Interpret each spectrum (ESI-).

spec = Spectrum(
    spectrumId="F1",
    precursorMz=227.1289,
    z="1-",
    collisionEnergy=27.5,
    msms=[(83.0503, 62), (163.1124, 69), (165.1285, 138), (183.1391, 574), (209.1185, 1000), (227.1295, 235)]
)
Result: Ion formula C12H19O4-; adduct and structure open. Class: Fatty Acyls. Estimated probability 1.00.
Assigned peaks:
  m/z 227.1295 C12H19O4- (precursor)
  m/z 209.1185 C12H17O3-
  m/z 183.1391 C11H19O2-
  m/z 165.1285 C11H17O-
  m/z 163.1124 C11H15O-
  m/z 83.0503 C5H7O-

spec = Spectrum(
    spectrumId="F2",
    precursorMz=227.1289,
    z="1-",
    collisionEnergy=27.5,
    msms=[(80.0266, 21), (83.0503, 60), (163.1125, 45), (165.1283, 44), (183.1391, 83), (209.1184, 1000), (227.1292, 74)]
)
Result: Ion formula C12H19O4-; adduct and structure open. Estimated probability 1.00.
Assigned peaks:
  m/z 227.1292 C12H19O4- (precursor)
  m/z 209.1184 C12H17O3-
  m/z 183.1391 C11H19O2-
  m/z 165.1283 C11H17O-
  m/z 163.1125 C11H15O-
  m/z 83.0503 C5H7O-

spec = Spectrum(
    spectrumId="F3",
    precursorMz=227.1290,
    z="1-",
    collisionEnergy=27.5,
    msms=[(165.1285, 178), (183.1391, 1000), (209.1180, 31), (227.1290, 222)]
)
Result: Ion formula C12H19O4-; adduct and structure open. Class: Fatty Acyls. Estimated probability 1.00.
Assigned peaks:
  m/z 227.1290 C12H19O4- (precursor)
  m/z 183.1391 C11H19O2-
  m/z 165.1285 C11H17O-

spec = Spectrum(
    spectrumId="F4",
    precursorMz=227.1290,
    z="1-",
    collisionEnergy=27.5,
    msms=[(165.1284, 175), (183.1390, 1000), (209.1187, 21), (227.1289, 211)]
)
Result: Ion formula C12H19O4-; adduct and structure open. Class: Fatty Acyls. Estimated probability 1.00.
Assigned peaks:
  m/z 227.1289 C12H19O4- (precursor)
  m/z 183.1390 C11H19O2-
  m/z 165.1284 C11H17O-

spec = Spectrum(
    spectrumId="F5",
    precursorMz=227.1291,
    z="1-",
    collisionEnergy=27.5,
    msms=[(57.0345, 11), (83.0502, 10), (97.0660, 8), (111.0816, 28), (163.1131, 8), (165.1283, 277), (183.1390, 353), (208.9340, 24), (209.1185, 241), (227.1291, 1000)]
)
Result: Ion formula C12H19O4-; adduct and structure open. Class: Fatty Acyls. Estimated probability 1.00.
Assigned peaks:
  m/z 227.1291 C12H19O4- (precursor)
  m/z 209.1185 C12H17O3-
  m/z 183.1390 C11H19O2-
  m/z 165.1283 C11H17O-
  m/z 111.0816 C7H11O-

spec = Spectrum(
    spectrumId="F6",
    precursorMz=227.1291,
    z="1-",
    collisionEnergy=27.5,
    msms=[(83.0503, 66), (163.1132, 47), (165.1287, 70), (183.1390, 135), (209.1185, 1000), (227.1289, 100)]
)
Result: Ion formula C12H19O4-; adduct and structure open. Estimated probability 1.00.
Assigned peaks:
  m/z 227.1289 C12H19O4- (precursor)
  m/z 209.1185 C12H17O3-
  m/z 183.1390 C11H19O2-
  m/z 165.1287 C11H17O-
  m/z 163.1132 C11H15O-
  m/z 83.0503 C5H7O-

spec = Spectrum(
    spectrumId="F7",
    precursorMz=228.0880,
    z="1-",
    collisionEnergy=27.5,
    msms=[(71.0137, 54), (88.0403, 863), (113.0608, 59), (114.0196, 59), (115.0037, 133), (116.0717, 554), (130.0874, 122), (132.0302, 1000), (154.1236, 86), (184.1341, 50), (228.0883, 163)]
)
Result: C10H14NO5-; most likely C10H15NO5 as [M-H]-. No structure assigned. Estimated probability 0.96.
Possible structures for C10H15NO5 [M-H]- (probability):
  0.16 CCC=CCC(=O)NC(CC(=O)O)C(=O)O (in silico)
  0.04 CC(C)=CCC(=O)NC(CC(=O)O)C(=O)O (in silico)
  0.80 not listed
Assigned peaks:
  m/z 228.0883 C10H14NO5- (precursor)
  m/z 132.0302 C4H6NO4-
  m/z 130.0874 C6H12NO2-
  m/z 116.0717 C5H10NO2-
  m/z 115.0037 C4H3O4-
  m/z 114.0196 C4H4NO3-
  m/z 113.0608 C6H9O2-
  m/z 88.0403 C3H6NO2-
  m/z 71.0137 C3H3O2-

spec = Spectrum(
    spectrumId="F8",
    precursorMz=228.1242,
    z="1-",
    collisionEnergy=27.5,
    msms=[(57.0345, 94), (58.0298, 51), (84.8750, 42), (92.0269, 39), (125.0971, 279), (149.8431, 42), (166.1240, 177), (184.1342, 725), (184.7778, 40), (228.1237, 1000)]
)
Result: C11H18NO4-; most likely C11H19NO4 as [M-H]-. No structure assigned. Estimated probability 0.98.
Assigned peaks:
  m/z 228.1237 C11H18NO4- (precursor)
  m/z 184.1342 C10H18NO2-
  m/z 166.1240 C10H16NO-
  m/z 125.0971 C8H13O-
  m/z 58.0298 C2H4NO-
  m/z 57.0345 C3H5O-

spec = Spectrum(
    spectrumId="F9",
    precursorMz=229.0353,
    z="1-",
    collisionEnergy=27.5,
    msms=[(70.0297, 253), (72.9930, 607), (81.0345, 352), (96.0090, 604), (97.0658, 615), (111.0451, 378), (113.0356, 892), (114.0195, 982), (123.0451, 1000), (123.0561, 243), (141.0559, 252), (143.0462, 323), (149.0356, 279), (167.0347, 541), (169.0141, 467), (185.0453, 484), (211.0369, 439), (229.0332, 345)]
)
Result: Ion formula C9H9O7-; adduct and structure open. Estimated probability 1.00.
Assigned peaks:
  m/z 229.0332 C9H9O7- (precursor)
  m/z 185.0453 C8H9O5-
  m/z 169.0141 C7H5O5-
  m/z 167.0347 C8H7O4-
  m/z 141.0559 C7H9O3-
  m/z 123.0451 C7H7O2-
  m/z 111.0451 C6H7O2-
  m/z 97.0658 C6H9O-
  m/z 81.0345 C5H5O-
  m/z 72.9930 C2HO3-

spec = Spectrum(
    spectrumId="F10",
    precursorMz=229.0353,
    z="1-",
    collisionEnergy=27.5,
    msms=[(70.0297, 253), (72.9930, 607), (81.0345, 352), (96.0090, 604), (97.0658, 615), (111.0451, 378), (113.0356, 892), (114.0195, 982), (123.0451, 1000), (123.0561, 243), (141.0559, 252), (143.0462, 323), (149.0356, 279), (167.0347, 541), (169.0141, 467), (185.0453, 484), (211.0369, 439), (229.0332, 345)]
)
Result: Ion formula C9H9O7-; adduct and structure open. Estimated probability 1.00.
Assigned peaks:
  m/z 229.0332 C9H9O7- (precursor)
  m/z 185.0453 C8H9O5-
  m/z 169.0141 C7H5O5-
  m/z 167.0347 C8H7O4-
  m/z 141.0559 C7H9O3-
  m/z 123.0451 C7H7O2-
  m/z 111.0451 C6H7O2-
  m/z 97.0658 C6H9O-
  m/z 81.0345 C5H5O-
  m/z 72.9930 C2HO3-

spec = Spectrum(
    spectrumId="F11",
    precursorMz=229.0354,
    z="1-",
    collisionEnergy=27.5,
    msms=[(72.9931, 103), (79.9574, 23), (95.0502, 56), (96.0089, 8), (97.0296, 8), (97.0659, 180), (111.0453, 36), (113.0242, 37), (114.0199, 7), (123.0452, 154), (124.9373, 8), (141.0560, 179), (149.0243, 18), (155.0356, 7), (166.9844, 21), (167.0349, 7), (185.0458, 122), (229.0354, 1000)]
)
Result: C9H9O7-; most likely C9H10O7 as [M-H]-. No structure assigned. Estimated probability 0.95.
Assigned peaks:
  m/z 229.0354 C9H9O7- (precursor)
  m/z 185.0458 C8H9O5-
  m/z 149.0243 C8H5O3-
  m/z 141.0560 C7H9O3-
  m/z 123.0452 C7H7O2-
  m/z 113.0242 C5H5O3-
  m/z 111.0453 C6H7O2-
  m/z 97.0659 C6H9O-
  m/z 97.0296 C5H5O2-
  m/z 95.0502 C6H7O-
  m/z 72.9931 C2HO3-

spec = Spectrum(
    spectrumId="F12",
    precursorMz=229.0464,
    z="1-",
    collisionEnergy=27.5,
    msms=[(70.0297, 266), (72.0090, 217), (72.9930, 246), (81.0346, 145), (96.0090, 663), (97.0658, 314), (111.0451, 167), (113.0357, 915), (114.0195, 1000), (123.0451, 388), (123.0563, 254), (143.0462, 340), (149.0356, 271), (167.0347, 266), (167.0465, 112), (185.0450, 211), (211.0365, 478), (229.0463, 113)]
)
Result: Ion formula C8H9N2O6-; adduct and structure open. Estimated probability 1.00.
Assigned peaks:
  m/z 229.0463 C8H9N2O6- (precursor)
  m/z 211.0365 C8H7N2O5-
  m/z 167.0465 C7H7N2O3-
  m/z 149.0356 C7H5N2O2-
  m/z 143.0462 C5H7N2O3-
  m/z 123.0563 C6H7N2O-
  m/z 123.0451 C7H7O2-
  m/z 114.0195 C4H4NO3-
  m/z 113.0357 C4H5N2O2-
  m/z 111.0451 C6H7O2-
  m/z 97.0658 C6H9O-
  m/z 96.0090 C4H2NO2-
  m/z 81.0346 C5H5O-
  m/z 72.9930 C2HO3-
  m/z 72.0090 C2H2NO2-
  m/z 70.0297 C3H4NO-

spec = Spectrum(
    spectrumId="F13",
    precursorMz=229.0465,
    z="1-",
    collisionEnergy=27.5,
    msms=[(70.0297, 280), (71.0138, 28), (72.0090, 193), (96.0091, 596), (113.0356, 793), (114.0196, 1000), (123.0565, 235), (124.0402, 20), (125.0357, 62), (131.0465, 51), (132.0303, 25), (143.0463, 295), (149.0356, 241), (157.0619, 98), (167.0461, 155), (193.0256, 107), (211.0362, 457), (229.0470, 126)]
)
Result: Ion formula C8H9N2O6-; adduct and structure open. Estimated probability 1.00.
Assigned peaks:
  m/z 229.0470 C8H9N2O6- (precursor)
  m/z 211.0362 C8H7N2O5-
  m/z 193.0256 C8H5N2O4-
  m/z 167.0461 C7H7N2O3-
  m/z 157.0619 C6H9N2O3-
  m/z 149.0356 C7H5N2O2-
  m/z 143.0463 C5H7N2O3-
  m/z 131.0465 C4H7N2O3-
  m/z 125.0357 C5H5N2O2-
  m/z 123.0565 C6H7N2O-
  m/z 114.0196 C4H4NO3-
  m/z 113.0356 C4H5N2O2-
  m/z 96.0091 C4H2NO2-
  m/z 72.0090 C2H2NO2-
  m/z 70.0297 C3H4NO-

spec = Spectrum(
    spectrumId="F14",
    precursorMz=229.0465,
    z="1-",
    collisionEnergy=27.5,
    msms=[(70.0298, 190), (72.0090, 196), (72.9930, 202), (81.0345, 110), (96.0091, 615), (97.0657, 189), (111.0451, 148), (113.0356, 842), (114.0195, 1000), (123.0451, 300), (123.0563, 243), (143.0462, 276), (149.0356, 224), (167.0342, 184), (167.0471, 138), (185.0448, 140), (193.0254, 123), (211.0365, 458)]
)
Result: Ion formula C8H9N2O6-; adduct and structure open. Estimated probability 1.00.
Assigned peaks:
  m/z 211.0365 C8H7N2O5-
  m/z 193.0254 C8H5N2O4-
  m/z 167.0471 C7H7N2O3-
  m/z 149.0356 C7H5N2O2-
  m/z 143.0462 C5H7N2O3-
  m/z 123.0563 C6H7N2O-
  m/z 123.0451 C7H7O2-
  m/z 114.0195 C4H4NO3-
  m/z 113.0356 C4H5N2O2-
  m/z 111.0451 C6H7O2-
  m/z 97.0657 C6H9O-
  m/z 96.0091 C4H2NO2-
  m/z 81.0345 C5H5O-
  m/z 72.9930 C2HO3-
  m/z 72.0090 C2H2NO2-
  m/z 70.0298 C3H4NO-

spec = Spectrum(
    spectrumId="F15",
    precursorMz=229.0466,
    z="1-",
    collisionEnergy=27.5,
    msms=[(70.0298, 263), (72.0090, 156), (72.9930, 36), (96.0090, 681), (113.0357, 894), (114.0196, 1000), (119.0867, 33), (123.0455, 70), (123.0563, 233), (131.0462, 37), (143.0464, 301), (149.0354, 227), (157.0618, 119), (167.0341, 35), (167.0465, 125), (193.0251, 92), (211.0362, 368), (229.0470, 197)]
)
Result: Ion formula C8H9N2O6-; adduct and structure open. Estimated probability 1.00.
Assigned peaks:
  m/z 229.0470 C8H9N2O6- (precursor)
  m/z 211.0362 C8H7N2O5-
  m/z 193.0251 C8H5N2O4-
  m/z 167.0465 C7H7N2O3-
  m/z 157.0618 C6H9N2O3-
  m/z 149.0354 C7H5N2O2-
  m/z 143.0464 C5H7N2O3-
  m/z 123.0563 C6H7N2O-
  m/z 123.0455 C7H7O2-
  m/z 114.0196 C4H4NO3-
  m/z 113.0357 C4H5N2O2-
  m/z 96.0090 C4H2NO2-
  m/z 72.0090 C2H2NO2-
  m/z 70.0298 C3H4NO-

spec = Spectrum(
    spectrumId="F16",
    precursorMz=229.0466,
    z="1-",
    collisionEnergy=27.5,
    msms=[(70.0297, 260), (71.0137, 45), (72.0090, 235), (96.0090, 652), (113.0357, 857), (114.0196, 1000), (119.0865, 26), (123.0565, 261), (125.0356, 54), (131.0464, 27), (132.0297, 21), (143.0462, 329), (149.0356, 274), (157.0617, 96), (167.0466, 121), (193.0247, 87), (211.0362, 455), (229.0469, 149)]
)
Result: Ion formula C8H9N2O6-; adduct and structure open. Estimated probability 1.00.
Assigned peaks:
  m/z 229.0469 C8H9N2O6- (precursor)
  m/z 211.0362 C8H7N2O5-
  m/z 193.0247 C8H5N2O4-
  m/z 167.0466 C7H7N2O3-
  m/z 157.0617 C6H9N2O3-
  m/z 149.0356 C7H5N2O2-
  m/z 143.0462 C5H7N2O3-
  m/z 125.0356 C5H5N2O2-
  m/z 123.0565 C6H7N2O-
  m/z 114.0196 C4H4NO3-
  m/z 113.0357 C4H5N2O2-
  m/z 96.0090 C4H2NO2-
  m/z 72.0090 C2H2NO2-
  m/z 71.0137 C3H3O2-
  m/z 70.0297 C3H4NO-

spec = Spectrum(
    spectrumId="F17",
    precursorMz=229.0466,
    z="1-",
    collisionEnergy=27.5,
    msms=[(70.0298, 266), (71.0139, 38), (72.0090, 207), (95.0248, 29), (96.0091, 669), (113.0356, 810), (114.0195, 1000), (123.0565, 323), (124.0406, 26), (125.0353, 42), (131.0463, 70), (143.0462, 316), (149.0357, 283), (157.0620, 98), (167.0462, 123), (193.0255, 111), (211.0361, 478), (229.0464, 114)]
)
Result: Ion formula C8H9N2O6-; adduct and structure open. Estimated probability 1.00.
Assigned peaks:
  m/z 229.0464 C8H9N2O6- (precursor)
  m/z 211.0361 C8H7N2O5-
  m/z 193.0255 C8H5N2O4-
  m/z 167.0462 C7H7N2O3-
  m/z 157.0620 C6H9N2O3-
  m/z 149.0357 C7H5N2O2-
  m/z 143.0462 C5H7N2O3-
  m/z 131.0463 C4H7N2O3-
  m/z 125.0353 C5H5N2O2-
  m/z 123.0565 C6H7N2O-
  m/z 114.0195 C4H4NO3-
  m/z 113.0356 C4H5N2O2-
  m/z 96.0091 C4H2NO2-
  m/z 72.0090 C2H2NO2-
  m/z 70.0298 C3H4NO-

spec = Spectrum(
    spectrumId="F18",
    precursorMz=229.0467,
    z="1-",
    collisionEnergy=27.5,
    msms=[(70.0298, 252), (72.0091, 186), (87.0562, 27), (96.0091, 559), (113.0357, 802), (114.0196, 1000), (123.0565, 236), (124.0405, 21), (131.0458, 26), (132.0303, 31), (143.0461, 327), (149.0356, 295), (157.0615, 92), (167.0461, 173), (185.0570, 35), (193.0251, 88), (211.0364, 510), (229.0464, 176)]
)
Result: Ion formula C8H9N2O6-; adduct and structure open. Estimated probability 1.00.
Assigned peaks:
  m/z 229.0464 C8H9N2O6- (precursor)
  m/z 211.0364 C8H7N2O5-
  m/z 193.0251 C8H5N2O4-
  m/z 167.0461 C7H7N2O3-
  m/z 157.0615 C6H9N2O3-
  m/z 149.0356 C7H5N2O2-
  m/z 143.0461 C5H7N2O3-
  m/z 123.0565 C6H7N2O-
  m/z 114.0196 C4H4NO3-
  m/z 113.0357 C4H5N2O2-
  m/z 96.0091 C4H2NO2-
  m/z 72.0091 C2H2NO2-
  m/z 70.0298 C3H4NO-

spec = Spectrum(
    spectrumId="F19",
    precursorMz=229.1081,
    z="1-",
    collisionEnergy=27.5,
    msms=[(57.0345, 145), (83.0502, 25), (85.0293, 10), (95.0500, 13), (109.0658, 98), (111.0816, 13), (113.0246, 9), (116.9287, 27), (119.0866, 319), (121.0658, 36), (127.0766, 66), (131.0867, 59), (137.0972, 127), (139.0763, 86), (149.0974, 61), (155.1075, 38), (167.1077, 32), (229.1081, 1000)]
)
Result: C11H17O5-; most likely C11H18O5 as [M-H]-. No structure assigned. Estimated probability 0.99.
Assigned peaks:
  m/z 229.1081 C11H17O5- (precursor)
  m/z 167.1077 C10H15O2-
  m/z 155.1075 C9H15O2-
  m/z 149.0974 C10H13O-
  m/z 139.0763 C8H11O2-
  m/z 137.0972 C9H13O-
  m/z 131.0867 C10H11-
  m/z 127.0766 C7H11O2-
  m/z 121.0658 C8H9O-
  m/z 119.0866 C9H11-
  m/z 111.0816 C7H11O-
  m/z 109.0658 C7H9O-
  m/z 95.0500 C6H7O-
  m/z 83.0502 C5H7O-
  m/z 57.0345 C3H5O-

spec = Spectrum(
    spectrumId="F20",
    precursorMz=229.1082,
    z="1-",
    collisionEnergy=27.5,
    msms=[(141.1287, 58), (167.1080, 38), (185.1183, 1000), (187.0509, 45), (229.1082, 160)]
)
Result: C11H17O5-; most likely C11H18O5 as [M-H]-. No structure assigned. Estimated probability 1.00.
Assigned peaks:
  m/z 229.1082 C11H17O5- (precursor)
  m/z 185.1183 C10H17O3-
  m/z 141.1287 C9H17O-

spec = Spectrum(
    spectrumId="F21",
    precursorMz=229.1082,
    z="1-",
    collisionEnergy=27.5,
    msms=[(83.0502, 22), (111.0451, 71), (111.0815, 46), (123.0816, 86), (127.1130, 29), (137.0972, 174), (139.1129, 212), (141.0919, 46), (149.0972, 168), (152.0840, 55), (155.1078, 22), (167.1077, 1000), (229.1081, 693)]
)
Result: C11H17O5-; most likely C11H18O5 as [M-H]-. No structure assigned. Estimated probability 0.99.
Assigned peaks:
  m/z 229.1081 C11H17O5- (precursor)
  m/z 167.1077 C10H15O2-
  m/z 149.0972 C10H13O-
  m/z 141.0919 C8H13O2-
  m/z 139.1129 C9H15O-
  m/z 137.0972 C9H13O-
  m/z 123.0816 C8H11O-
  m/z 111.0815 C7H11O-
  m/z 111.0451 C6H7O2-

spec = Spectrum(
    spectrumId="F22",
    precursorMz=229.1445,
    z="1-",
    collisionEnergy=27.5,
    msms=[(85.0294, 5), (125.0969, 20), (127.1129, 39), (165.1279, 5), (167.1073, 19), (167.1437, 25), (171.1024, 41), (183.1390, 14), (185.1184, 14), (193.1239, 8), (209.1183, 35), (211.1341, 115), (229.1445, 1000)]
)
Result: Ion formula C12H21O4-; adduct and structure open. Estimated probability 1.00.
Assigned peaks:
  m/z 229.1445 C12H21O4- (precursor)
  m/z 211.1341 C12H19O3-
  m/z 193.1239 C12H17O2-
  m/z 185.1184 C10H17O3-
  m/z 183.1390 C11H19O2-
  m/z 171.1024 C9H15O3-
  m/z 167.1437 C11H19O-
  m/z 167.1073 C10H15O2-
  m/z 165.1279 C11H17O-
  m/z 127.1129 C8H15O-
  m/z 125.0969 C8H13O-
  m/z 85.0294 C4H5O2-

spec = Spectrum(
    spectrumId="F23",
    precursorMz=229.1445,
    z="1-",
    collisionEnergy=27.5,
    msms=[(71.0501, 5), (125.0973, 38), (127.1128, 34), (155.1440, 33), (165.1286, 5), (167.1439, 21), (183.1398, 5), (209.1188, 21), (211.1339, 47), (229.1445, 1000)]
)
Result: Ion formula C12H21O4-; adduct and structure open. Estimated probability 1.00.
Assigned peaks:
  m/z 229.1445 C12H21O4- (precursor)
  m/z 211.1339 C12H19O3-
  m/z 183.1398 C11H19O2-
  m/z 167.1439 C11H19O-
  m/z 165.1286 C11H17O-
  m/z 155.1440 C10H19O-
  m/z 127.1128 C8H15O-
  m/z 125.0973 C8H13O-
  m/z 71.0501 C4H7O-

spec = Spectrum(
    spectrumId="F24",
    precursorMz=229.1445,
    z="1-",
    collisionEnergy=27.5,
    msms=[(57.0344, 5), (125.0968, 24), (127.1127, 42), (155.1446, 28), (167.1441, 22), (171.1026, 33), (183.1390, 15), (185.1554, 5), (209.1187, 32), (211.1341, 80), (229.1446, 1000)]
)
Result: Ion formula C12H21O4-; adduct and structure open. Estimated probability 1.00.
Assigned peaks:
  m/z 229.1446 C12H21O4- (precursor)
  m/z 211.1341 C12H19O3-
  m/z 185.1554 C11H21O2-
  m/z 183.1390 C11H19O2-
  m/z 171.1026 C9H15O3-
  m/z 167.1441 C11H19O-
  m/z 155.1446 C10H19O-
  m/z 127.1127 C8H15O-
  m/z 125.0968 C8H13O-
  m/z 57.0344 C3H5O-

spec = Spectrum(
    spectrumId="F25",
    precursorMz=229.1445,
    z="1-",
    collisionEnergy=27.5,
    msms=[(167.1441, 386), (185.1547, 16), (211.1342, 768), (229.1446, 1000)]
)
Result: Ion formula C12H21O4-; adduct and structure open. Class: Fatty Acyls. Estimated probability 1.00.
Assigned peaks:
  m/z 229.1446 C12H21O4- (precursor)
  m/z 211.1342 C12H19O3-
  m/z 167.1441 C11H19O-

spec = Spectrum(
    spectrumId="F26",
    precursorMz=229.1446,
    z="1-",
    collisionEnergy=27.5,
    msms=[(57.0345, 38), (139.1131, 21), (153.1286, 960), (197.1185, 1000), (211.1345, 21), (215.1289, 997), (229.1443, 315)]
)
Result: Ion formula C12H21O4-; adduct and structure open. Estimated probability 0.99.
Assigned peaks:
  m/z 229.1443 C12H21O4- (precursor)
  m/z 215.1289 C11H19O4-
  m/z 197.1185 C11H17O3-
  m/z 153.1286 C10H17O-

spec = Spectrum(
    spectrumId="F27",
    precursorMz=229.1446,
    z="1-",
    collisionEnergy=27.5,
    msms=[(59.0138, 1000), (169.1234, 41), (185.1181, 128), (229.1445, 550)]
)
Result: Ion formula C12H21O4-; adduct and structure open. Estimated probability 1.00.
Assigned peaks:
  m/z 229.1445 C12H21O4- (precursor)
  m/z 185.1181 C10H17O3-
  m/z 169.1234 C10H17O2-
  m/z 59.0138 C2H3O2-

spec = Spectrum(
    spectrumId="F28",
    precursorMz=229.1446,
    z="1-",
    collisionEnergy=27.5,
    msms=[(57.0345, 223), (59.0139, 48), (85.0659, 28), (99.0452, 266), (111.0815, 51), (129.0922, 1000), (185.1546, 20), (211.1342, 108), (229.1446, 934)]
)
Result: Ion formula C12H21O4-; adduct and structure open. Estimated probability 0.99.
Assigned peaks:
  m/z 229.1446 C12H21O4- (precursor)
  m/z 211.1342 C12H19O3-
  m/z 129.0922 C7H13O2-
  m/z 111.0815 C7H11O-
  m/z 99.0452 C5H7O2-
  m/z 59.0139 C2H3O2-
  m/z 57.0345 C3H5O-

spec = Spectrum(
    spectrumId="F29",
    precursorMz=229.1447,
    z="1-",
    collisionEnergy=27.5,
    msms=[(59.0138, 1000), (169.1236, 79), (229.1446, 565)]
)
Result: Ion formula C12H21O4-; adduct and structure open. Estimated probability 1.00.
Assigned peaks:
  m/z 229.1446 C12H21O4- (precursor)
  m/z 169.1236 C10H17O2-
  m/z 59.0138 C2H3O2-

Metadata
Study organism: Coptis chinensis
Instrument: Q Exactive
Project: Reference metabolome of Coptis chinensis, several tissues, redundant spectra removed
